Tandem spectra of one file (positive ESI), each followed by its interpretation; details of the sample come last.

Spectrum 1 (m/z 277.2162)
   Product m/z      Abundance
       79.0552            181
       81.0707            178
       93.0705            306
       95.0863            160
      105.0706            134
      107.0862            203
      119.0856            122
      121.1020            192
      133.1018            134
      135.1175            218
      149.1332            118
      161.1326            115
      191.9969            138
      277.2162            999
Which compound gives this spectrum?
Composition C18H29O2+; not identified further. Confidence 1.00. Elutes at 436 s.
Fragment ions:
  79.0552: C6H7+
  81.0707: C6H9+
  93.0705: C7H9+
  95.0863: C7H11+
  105.0706: C8H9+
  107.0862: C8H11+
  119.0856: C9H11+
  133.1018: C10H13+
  135.1175: C10H15+
  149.1332: C11H17+
  161.1326: C12H17+
  277.2162: precursor

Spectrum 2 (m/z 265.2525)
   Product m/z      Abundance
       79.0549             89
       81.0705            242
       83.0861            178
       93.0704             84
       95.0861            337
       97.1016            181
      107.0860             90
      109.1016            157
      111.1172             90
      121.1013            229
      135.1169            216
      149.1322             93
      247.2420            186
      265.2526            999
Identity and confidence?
Composition C18H33O+; not identified further. Class: Fatty Acyls. Confidence 1.00. Elutes at 445 s.
Fragment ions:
  79.0549: C6H7+
  81.0705: C6H9+
  83.0861: C6H11+
  93.0704: C7H9+
  95.0861: C7H11+
  97.1016: C7H13+
  107.0860: C8H11+
  109.1016: C8H13+
  111.1172: C8H15+
  135.1169: C10H15+
  149.1322: C11H17+
  247.2420: C18H31+
  265.2526: precursor

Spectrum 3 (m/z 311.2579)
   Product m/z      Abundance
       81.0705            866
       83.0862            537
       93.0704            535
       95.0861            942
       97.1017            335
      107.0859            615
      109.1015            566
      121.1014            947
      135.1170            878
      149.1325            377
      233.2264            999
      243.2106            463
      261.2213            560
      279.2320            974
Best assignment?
Composition C19H35O3+; not identified further. Confidence 1.00. Elutes at 449 s.
Fragment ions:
  81.0705: C6H9+
  83.0862: C6H11+
  93.0704: C7H9+
  95.0861: C7H11+
  97.1017: C7H13+
  107.0859: C8H11+
  109.1015: C8H13+
  135.1170: C10H15+
  149.1325: C11H17+
  233.2264: C17H29+
  243.2106: C18H27+
  261.2213: C18H29O+
  279.2320: C18H31O2+

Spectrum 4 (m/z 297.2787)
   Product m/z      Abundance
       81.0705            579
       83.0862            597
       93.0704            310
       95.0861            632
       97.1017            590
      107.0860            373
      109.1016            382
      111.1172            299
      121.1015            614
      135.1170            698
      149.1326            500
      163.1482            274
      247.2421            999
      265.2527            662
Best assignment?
Composition C19H37O2+; not identified further. Confidence 1.00. Elutes at 454 s.
Fragment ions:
  81.0705: C6H9+
  83.0862: C6H11+
  93.0704: C7H9+
  95.0861: C7H11+
  97.1017: C7H13+
  107.0860: C8H11+
  109.1016: C8H13+
  111.1172: C8H15+
  135.1170: C10H15+
  149.1326: C11H17+
  163.1482: C12H19+
  247.2421: C18H31+
  265.2527: C18H33O+

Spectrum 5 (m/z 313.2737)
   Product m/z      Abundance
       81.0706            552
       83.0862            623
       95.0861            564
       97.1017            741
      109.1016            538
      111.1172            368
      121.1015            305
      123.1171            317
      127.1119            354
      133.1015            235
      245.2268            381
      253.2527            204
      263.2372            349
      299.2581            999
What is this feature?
Composition C19H37O3+; not identified further. Class: Fatty Acyls. Confidence 0.99. Elutes at 459 s.
Fragment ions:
  81.0706: C6H9+
  83.0862: C6H11+
  95.0861: C7H11+
  97.1017: C7H13+
  109.1016: C8H13+
  111.1172: C8H15+
  123.1171: C9H15+
  127.1119: C8H15O+
  133.1015: C10H13+
  245.2268: C18H29+
  253.2527: C17H33O+
  263.2372: C18H31O+
  299.2581: C18H35O3+

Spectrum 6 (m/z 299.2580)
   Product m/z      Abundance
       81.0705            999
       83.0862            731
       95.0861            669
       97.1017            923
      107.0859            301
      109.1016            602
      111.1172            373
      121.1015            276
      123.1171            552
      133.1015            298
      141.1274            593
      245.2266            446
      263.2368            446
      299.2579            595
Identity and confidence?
Composition C18H35O3+; not identified further. Confidence 1.00. Elutes at 459 s.
Fragment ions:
  81.0705: C6H9+
  83.0862: C6H11+
  95.0861: C7H11+
  97.1017: C7H13+
  107.0859: C8H11+
  109.1016: C8H13+
  111.1172: C8H15+
  123.1171: C9H15+
  133.1015: C10H13+
  141.1274: C9H17O+
  245.2266: C18H29+
  263.2368: C18H31O+
  299.2579: precursor

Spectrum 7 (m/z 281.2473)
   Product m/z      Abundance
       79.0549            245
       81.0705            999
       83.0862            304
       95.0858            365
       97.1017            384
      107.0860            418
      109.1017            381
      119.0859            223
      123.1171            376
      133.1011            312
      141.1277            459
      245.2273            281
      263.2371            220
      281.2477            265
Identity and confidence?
Composition C18H33O2+; not identified further. Confidence 1.00. Elutes at 460 s.
Fragment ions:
  79.0549: C6H7+
  81.0705: C6H9+
  83.0862: C6H11+
  95.0858: C7H11+
  97.1017: C7H13+
  107.0860: C8H11+
  109.1017: C8H13+
  119.0859: C9H11+
  123.1171: C9H15+
  133.1011: C10H13+
  141.1277: C9H17O+
  245.2273: C18H29+
  263.2371: C18H31O+
  281.2477: precursor

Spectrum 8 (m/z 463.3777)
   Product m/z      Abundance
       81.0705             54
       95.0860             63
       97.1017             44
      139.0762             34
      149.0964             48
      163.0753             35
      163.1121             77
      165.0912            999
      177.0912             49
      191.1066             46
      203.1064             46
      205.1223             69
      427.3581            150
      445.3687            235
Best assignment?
Composition C29H51O4+; not identified further. Class: Prenol lipids. Confidence 1.00. Elutes at 461 s.
Fragment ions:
  81.0705: C6H9+
  95.0860: C7H11+
  97.1017: C7H13+
  149.0964: C10H13O+
  163.1121: C11H15O+
  165.0912: C10H13O2+
  177.0912: C11H13O2+
  191.1066: C12H15O2+
  203.1064: C13H15O2+
  205.1223: C13H17O2+
  427.3581: C29H47O2+
  445.3687: C29H49O3+

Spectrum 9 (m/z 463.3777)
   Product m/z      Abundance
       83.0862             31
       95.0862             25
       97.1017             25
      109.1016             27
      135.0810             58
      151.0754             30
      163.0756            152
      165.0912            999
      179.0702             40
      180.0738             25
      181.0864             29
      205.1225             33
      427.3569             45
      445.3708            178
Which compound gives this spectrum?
Composition C29H51O4+; not identified further. Class: Prenol lipids. Confidence 1.00. Elutes at 468 s.
Fragment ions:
  135.0810: C9H11O+
  163.0756: C10H11O2+
  165.0912: C10H13O2+
  179.0702: C10H11O3+

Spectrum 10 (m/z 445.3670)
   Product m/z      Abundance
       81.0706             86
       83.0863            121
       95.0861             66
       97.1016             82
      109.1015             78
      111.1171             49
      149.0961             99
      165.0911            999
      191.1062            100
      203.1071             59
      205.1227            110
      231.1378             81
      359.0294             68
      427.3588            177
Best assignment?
Composition C29H49O3+; not identified further. Confidence 1.00. Elutes at 470 s.
Fragment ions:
  81.0706: C6H9+
  83.0863: C6H11+
  95.0861: C7H11+
  97.1016: C7H13+
  109.1015: C8H13+
  111.1171: C8H15+
  149.0961: C10H13O+
  165.0911: C10H13O2+
  203.1071: C13H15O2+
  205.1227: C13H17O2+
  231.1378: C15H19O2+
  427.3588: C29H47O2+

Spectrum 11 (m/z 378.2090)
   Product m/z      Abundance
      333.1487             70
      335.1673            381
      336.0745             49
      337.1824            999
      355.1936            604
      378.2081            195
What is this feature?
Unknown. Elutes at 470 s.

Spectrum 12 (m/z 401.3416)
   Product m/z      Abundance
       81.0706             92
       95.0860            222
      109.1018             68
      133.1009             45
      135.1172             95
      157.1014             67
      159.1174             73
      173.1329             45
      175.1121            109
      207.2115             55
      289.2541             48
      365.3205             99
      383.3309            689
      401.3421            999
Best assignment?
Composition C27H45O2+; not identified further. Confidence 1.00. Elutes at 472 s.
Fragment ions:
  81.0706: C6H9+
  95.0860: C7H11+
  109.1018: C8H13+
  133.1009: C10H13+
  135.1172: C10H15+
  157.1014: C12H13+
  159.1174: C12H15+
  173.1329: C13H17+
  175.1121: C12H15O+
  207.2115: C15H27+
  289.2541: C20H33O+
  365.3205: C27H41+
  383.3309: C27H43O+
  401.3421: precursor

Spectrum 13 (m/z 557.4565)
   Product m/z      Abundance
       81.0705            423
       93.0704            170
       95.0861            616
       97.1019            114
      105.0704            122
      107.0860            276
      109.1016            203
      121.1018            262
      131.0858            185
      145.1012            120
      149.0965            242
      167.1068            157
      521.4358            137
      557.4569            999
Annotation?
Composition C36H61O4+; not identified further. Confidence 0.99. Elutes at 478 s.
Fragment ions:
  81.0705: C6H9+
  93.0704: C7H9+
  95.0861: C7H11+
  97.1019: C7H13+
  105.0704: C8H9+
  107.0860: C8H11+
  109.1016: C8H13+
  131.0858: C10H11+
  145.1012: C11H13+
  149.0965: C10H13O+
  167.1068: C10H15O2+
  521.4358: C36H57O2+
  557.4569: precursor

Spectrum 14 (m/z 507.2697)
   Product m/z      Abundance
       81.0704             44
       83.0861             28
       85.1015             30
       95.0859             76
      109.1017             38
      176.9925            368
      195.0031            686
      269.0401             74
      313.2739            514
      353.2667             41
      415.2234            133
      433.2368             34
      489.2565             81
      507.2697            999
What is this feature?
[M+Na]+ of LPG 16:0, C22H45O9P. Confidence 0.93. Elutes at 483 s.
Fragment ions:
  81.0704: C6H9+
  83.0861: C6H11+
  85.1015: C6H13+
  95.0859: C7H11+
  109.1017: C8H13+
  176.9925: C3H7NaO5P+
  195.0031: C3H9NaO6P+
  313.2739: C19H37O3+
  353.2667: C19H38NaO4+
  415.2234: C19H37NaO6P+
  433.2368: C21H38O7P+
  507.2697: precursor

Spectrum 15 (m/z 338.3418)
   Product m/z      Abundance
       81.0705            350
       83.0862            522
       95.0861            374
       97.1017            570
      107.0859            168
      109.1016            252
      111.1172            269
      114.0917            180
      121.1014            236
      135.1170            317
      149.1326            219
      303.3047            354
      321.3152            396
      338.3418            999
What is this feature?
Composition C22H44NO+; not identified further. Possibly formed in the source. Confidence 1.00. Elutes at 495 s.
Fragment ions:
  81.0705: C6H9+
  83.0862: C6H11+
  95.0861: C7H11+
  97.1017: C7H13+
  107.0859: C8H11+
  109.1016: C8H13+
  111.1172: C8H15+
  114.0917: C6H12NO+
  135.1170: C10H15+
  149.1326: C11H17+
  303.3047: C22H39+
  321.3152: C22H41O+
  338.3418: precursor

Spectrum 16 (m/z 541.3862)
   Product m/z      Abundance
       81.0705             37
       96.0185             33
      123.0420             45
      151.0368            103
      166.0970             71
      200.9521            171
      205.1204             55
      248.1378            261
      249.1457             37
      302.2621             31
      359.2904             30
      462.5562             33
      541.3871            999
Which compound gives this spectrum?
Unassigned. Elutes at 512 s.

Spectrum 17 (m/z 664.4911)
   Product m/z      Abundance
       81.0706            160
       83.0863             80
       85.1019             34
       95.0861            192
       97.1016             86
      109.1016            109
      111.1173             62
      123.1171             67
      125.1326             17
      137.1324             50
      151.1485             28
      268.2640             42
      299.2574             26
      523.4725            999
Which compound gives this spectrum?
Level 3: PE 30:0 | C35H70NO8P | [M+H]+. Elutes at 518 s.
Fragment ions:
  81.0706: C6H9+
  83.0863: C6H11+
  95.0861: C7H11+
  97.1016: C7H13+
  109.1016: C8H13+
  111.1173: C8H15+
  123.1171: C9H15+
  137.1324: C10H17+
  268.2640: C17H34NO+
  523.4725: C33H63O4+

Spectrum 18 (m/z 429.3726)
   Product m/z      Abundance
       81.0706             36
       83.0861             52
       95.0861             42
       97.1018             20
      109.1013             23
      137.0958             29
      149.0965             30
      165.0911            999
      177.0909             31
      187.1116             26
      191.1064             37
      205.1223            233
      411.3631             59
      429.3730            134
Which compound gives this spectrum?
Composition C29H49O2+; not identified further. Confidence 0.99. Elutes at 524 s.
Fragment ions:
  83.0861: C6H11+
  95.0861: C7H11+
  165.0911: C10H13O2+
  205.1223: C13H17O2+
  411.3631: C29H47O+
  429.3730: precursor

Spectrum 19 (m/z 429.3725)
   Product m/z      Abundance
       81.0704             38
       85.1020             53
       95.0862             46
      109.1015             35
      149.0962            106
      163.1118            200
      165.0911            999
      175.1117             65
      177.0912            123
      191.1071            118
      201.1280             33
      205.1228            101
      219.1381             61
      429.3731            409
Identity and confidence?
Composition C29H49O2+; not identified further. Confidence 0.96. Elutes at 536 s.
Fragment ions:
  85.1020: C6H13+
  95.0862: C7H11+
  149.0962: C10H13O+
  163.1118: C11H15O+
  165.0911: C10H13O2+
  175.1117: C12H15O+
  177.0912: C11H13O2+
  191.1071: C12H15O2+
  205.1228: C13H17O2+
  219.1381: C14H19O2+
  429.3731: precursor

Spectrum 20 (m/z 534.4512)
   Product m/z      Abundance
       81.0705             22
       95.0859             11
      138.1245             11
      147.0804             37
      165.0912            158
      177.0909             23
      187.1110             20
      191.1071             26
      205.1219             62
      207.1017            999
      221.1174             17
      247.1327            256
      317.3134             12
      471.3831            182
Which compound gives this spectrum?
C33H60NO4+; most likely C33H56O4 as [M+NH4]+. No structure assigned. Class: Prenol lipids. Confidence 0.99. Elutes at 536 s.
Fragment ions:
  165.0912: C10H13O2+
  205.1219: C13H17O2+
  207.1017: C12H15O3+
  247.1327: C15H19O3+

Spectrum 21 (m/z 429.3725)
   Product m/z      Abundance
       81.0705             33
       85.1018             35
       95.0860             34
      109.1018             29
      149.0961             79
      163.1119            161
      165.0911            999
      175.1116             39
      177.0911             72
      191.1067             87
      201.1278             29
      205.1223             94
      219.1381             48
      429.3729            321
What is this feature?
Composition C29H49O2+; not identified further. Class: Prenol lipids. Confidence 0.99. Elutes at 543 s.
Fragment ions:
  149.0961: C10H13O+
  163.1119: C11H15O+
  165.0911: C10H13O2+
  177.0911: C11H13O2+
  191.1067: C12H15O2+
  205.1223: C13H17O2+
  219.1381: C14H19O2+
  429.3729: precursor

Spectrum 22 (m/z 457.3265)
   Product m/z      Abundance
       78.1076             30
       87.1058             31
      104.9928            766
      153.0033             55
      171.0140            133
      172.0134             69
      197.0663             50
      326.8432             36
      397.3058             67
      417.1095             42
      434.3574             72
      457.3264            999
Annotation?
Unassigned. Elutes at 544 s.

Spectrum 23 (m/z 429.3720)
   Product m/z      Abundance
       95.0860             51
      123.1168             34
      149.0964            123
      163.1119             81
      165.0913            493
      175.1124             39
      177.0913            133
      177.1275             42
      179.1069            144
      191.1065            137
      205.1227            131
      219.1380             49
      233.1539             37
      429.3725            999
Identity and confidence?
Composition C29H49O2+; not identified further. Confidence 0.98. Elutes at 554 s.
Candidates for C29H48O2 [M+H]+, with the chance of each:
  Cc1c(C)c2c(c(C)c1O)CCC(C)(C=CCC(C)CCCC(C)CCCC(C)C)O2 0.26
  not listed 0.74
Fragment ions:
  95.0860: C7H11+
  123.1168: C9H15+
  149.0964: C10H13O+
  163.1119: C11H15O+
  165.0913: C10H13O2+
  175.1124: C12H15O+
  177.0913: C11H13O2+
  177.1275: C12H17O+
  179.1069: C11H15O2+
  191.1065: C12H15O2+
  205.1227: C13H17O2+
  219.1380: C14H19O2+
  233.1539: C15H21O2+
  429.3725: precursor

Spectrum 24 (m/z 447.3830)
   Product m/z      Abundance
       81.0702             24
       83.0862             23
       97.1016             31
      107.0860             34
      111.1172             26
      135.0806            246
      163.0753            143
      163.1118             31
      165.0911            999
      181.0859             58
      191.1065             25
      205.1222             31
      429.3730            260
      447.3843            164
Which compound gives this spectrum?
Composition C29H51O3+; not identified further. Confidence 1.00. Elutes at 559 s.
Fragment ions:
  135.0806: C9H11O+
  163.0753: C10H11O2+
  165.0911: C10H13O2+
  181.0859: C10H13O3+
  429.3730: C29H49O2+
  447.3843: precursor

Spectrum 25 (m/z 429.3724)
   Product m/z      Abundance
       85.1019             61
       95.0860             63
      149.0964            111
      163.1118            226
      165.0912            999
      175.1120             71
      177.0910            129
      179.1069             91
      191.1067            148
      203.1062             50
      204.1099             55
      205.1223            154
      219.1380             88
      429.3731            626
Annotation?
Composition C29H49O2+; not identified further. Class: Prenol lipids. Confidence 0.99. Elutes at 559 s.
Fragment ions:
  85.1019: C6H13+
  95.0860: C7H11+
  149.0964: C10H13O+
  163.1118: C11H15O+
  165.0912: C10H13O2+
  175.1120: C12H15O+
  177.0910: C11H13O2+
  179.1069: C11H15O2+
  191.1067: C12H15O2+
  205.1223: C13H17O2+
  219.1380: C14H19O2+
  429.3731: precursor

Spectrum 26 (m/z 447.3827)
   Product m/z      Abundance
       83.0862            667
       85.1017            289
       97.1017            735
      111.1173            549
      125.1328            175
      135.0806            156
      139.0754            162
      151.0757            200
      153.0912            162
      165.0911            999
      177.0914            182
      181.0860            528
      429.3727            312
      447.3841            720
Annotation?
Composition C29H51O3+; not identified further. Confidence 1.00. Elutes at 564 s.
Fragment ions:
  83.0862: C6H11+
  85.1017: C6H13+
  97.1017: C7H13+
  111.1173: C8H15+
  125.1328: C9H17+
  135.0806: C9H11O+
  139.0754: C8H11O2+
  151.0757: C9H11O2+
  153.0912: C9H13O2+
  165.0911: C10H13O2+
  177.0914: C11H13O2+
  181.0860: C10H13O3+
  447.3841: precursor

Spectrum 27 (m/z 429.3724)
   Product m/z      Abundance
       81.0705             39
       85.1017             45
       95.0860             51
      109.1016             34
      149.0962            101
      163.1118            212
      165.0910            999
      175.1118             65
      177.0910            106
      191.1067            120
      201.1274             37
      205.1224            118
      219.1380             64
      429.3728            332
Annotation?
Composition C29H49O2+; not identified further. Confidence 0.99. Elutes at 564 s.
Fragment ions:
  85.1017: C6H13+
  95.0860: C7H11+
  149.0962: C10H13O+
  163.1118: C11H15O+
  165.0910: C10H13O2+
  175.1118: C12H15O+
  177.0910: C11H13O2+
  191.1067: C12H15O2+
  205.1224: C13H17O2+
  219.1380: C14H19O2+
  429.3728: precursor

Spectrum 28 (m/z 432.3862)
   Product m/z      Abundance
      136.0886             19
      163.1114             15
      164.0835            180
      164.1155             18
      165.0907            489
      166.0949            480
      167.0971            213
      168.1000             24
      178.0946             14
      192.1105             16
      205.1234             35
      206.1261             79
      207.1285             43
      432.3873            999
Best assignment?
No confident match or formula. Elutes at 565 s.

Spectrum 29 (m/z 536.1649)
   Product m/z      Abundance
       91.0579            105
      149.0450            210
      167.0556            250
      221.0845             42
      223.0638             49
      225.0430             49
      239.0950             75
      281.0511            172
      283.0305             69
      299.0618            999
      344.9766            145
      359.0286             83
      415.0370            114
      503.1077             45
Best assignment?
Unassigned. Elutes at 570 s.

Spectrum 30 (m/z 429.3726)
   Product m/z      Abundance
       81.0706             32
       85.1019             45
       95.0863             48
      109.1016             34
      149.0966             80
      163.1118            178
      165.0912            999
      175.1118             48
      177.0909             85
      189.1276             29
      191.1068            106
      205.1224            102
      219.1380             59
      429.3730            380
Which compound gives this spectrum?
Composition C29H49O2+; not identified further. Class: Prenol lipids. Confidence 0.99. Elutes at 576 s.
Fragment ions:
  85.1019: C6H13+
  95.0863: C7H11+
  149.0966: C10H13O+
  163.1118: C11H15O+
  165.0912: C10H13O2+
  175.1118: C12H15O+
  177.0909: C11H13O2+
  191.1068: C12H15O2+
  205.1224: C13H17O2+
  219.1380: C14H19O2+
  429.3730: precursor

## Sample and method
Organism: Mus musculus
Instrument: Q Exactive
Preparation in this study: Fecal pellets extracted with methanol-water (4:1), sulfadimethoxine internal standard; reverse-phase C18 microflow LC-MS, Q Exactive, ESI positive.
Run details: time: day 8; treatment: iron-supplemented diet (0.6% Fe); material: feces; extract: methanol-water (4:1); method: C18 reverse phase, ESI positive, Q Exactive, microflow; health: healthy; diet phase: returned to normal diet
Project: 09182020 Mouse diet study microflow
Tags: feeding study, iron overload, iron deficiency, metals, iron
